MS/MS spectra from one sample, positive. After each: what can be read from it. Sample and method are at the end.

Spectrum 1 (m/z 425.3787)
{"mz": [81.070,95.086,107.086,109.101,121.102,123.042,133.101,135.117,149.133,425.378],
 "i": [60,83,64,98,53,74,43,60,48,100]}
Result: Composition C30H49O+; not identified further. RT 13.4 min.

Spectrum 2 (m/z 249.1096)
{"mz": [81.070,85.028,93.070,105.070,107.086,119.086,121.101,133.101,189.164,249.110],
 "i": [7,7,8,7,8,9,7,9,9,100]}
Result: Composition C12H18NaO4+; not identified further. Another ion of the same compound would help confirm this. RT 9.7 min.

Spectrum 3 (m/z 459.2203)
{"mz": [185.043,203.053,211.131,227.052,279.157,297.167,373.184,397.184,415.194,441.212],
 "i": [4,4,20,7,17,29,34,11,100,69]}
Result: C20H36NaO10+; most likely C20H36O10 as [M+Na]+. No structure assigned. Likely class: Fatty Acyls. RT 8.8 min.

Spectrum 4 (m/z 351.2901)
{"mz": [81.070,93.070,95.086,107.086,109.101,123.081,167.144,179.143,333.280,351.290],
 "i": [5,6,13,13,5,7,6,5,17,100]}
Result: Composition C22H39O3+; not identified further. RT 14.7 min.

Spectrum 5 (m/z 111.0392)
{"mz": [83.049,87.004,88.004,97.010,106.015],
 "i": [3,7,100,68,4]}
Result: Not annotated. RT 11.3 min.

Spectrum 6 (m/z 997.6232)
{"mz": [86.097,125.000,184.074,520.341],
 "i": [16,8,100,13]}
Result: Not annotated. RT 12.0 min.

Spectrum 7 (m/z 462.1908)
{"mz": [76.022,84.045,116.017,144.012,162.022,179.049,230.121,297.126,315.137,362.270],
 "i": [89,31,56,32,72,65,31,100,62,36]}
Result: Fragments: 315.137 C14H23N2O4S+, 297.126 C14H21N2O3S+, 162.022 C5H8NO3S+, 144.012 C5H6NO2S+, 116.017 C4H6NOS+, 76.022 C2H6NS+. C19H32N3O8S+; most likely C19H31N3O8S as [M+H]+. No structure assigned. Likely class: Carboxylic acids and derivatives. RT 9.5 min.
Candidates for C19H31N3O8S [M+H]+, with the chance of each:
- CCCCCC(O)C=C(C=O)NC(CCC(=O)NC(CS)C(=O)NCC(=O)O)C(=O)O 19%
- none of these 81%

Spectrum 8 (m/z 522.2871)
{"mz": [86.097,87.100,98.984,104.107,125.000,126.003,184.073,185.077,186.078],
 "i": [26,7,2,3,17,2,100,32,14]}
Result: Not annotated. RT 11.9 min.

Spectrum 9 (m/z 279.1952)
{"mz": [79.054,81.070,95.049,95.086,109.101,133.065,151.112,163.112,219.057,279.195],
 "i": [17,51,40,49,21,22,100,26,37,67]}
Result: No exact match. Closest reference: FA 18:3;O ([M+H]+ 295.2268), shifted by -16.0313 (-CH4). Likely C17H26O3, observed as [M+H]+. The formula is firmer than the structure. RT 10.8 min.

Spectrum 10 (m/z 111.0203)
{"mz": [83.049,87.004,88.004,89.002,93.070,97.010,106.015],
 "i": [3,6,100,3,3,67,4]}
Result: Unknown. RT 12.3 min.

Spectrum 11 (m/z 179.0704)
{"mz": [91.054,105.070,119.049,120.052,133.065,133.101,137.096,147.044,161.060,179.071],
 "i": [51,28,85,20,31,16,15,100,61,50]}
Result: Level 3: C10H10O3 | [M+H]+ | Coniferyl aldehyde or isomer | c1(O)ccc(C=CC=O)cc1OC. Compound class: Benzenoids > Phenols. RT 9.3 min.

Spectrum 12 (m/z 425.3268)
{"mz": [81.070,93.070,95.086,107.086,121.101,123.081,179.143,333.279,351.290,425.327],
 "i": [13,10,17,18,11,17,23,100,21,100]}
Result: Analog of MG 18:2; mass difference +70.0419, +C4H6O. Formula C25H44O5, [M+H]+. The link is tentative. RT 14.1 min.

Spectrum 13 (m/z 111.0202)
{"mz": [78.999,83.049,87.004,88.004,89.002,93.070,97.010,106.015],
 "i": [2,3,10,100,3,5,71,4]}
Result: No annotation. RT 13.2 min.

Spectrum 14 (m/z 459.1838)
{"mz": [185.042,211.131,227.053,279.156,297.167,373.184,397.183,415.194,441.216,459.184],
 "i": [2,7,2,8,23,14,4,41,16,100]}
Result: Fragment formulas: 415.194 C18H32NaO9+, 397.183 C18H30NaO8+, 373.184 C16H30NaO8+, 297.167 C14H26NaO5+, 279.156 C14H24NaO4+, 211.131 C10H20NaO3+. C19H32NaO11+; most likely C19H32O11 as [M+Na]+. No structure assigned. RT 8.8 min.

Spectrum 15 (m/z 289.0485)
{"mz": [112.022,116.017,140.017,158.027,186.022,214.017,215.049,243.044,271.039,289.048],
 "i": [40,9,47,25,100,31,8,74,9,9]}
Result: Fragment formulas: 243.044 C9H11N2O4S+, 214.017 C8H8NO4S+, 186.022 C7H8NO3S+, 158.027 C6H8NO2S+, 140.017 C6H6NOS+, 112.022 C5H6NS+. C10H13N2O6S+; most likely C10H12N2O6S as [M+H]+. No structure assigned. Likely class: Carboxylic acids and derivatives. RT 15.6 min.

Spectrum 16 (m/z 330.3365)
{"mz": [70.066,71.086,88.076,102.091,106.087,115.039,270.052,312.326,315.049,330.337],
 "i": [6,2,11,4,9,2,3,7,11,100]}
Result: Composition C20H44NO2+; not identified further. RT 10.5 min.

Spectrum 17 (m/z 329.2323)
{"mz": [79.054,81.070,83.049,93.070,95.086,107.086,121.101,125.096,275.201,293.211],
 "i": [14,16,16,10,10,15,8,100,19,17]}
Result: Main product ions: 293.211 C18H29O3+, 275.201 C18H27O2+, 125.096 C8H13O+. Composition C18H33O5+; not identified further. RT 9.2 min.

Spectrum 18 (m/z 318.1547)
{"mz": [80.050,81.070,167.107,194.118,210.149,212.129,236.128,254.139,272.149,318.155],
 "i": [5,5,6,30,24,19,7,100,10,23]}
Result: Composition C14H24NO7+; not identified further. Likely class: Carboxylic acids and derivatives. RT 8.9 min.

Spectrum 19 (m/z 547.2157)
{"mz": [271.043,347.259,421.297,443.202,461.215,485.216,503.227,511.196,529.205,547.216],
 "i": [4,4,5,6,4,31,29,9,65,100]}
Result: C26H36NaO11+; most likely C26H36O11 as [M+Na]+. No structure assigned. RT 10.3 min.

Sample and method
Sample origin: Solanum lycopersicum
MS platform: Q Exactive
Study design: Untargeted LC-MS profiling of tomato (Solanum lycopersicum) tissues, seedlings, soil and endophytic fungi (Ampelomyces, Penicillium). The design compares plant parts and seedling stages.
Material: Placenta
Extract: methanol-water (1:1)
Method: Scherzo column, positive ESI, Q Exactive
Study: Tomato Endophyte Positive Mode
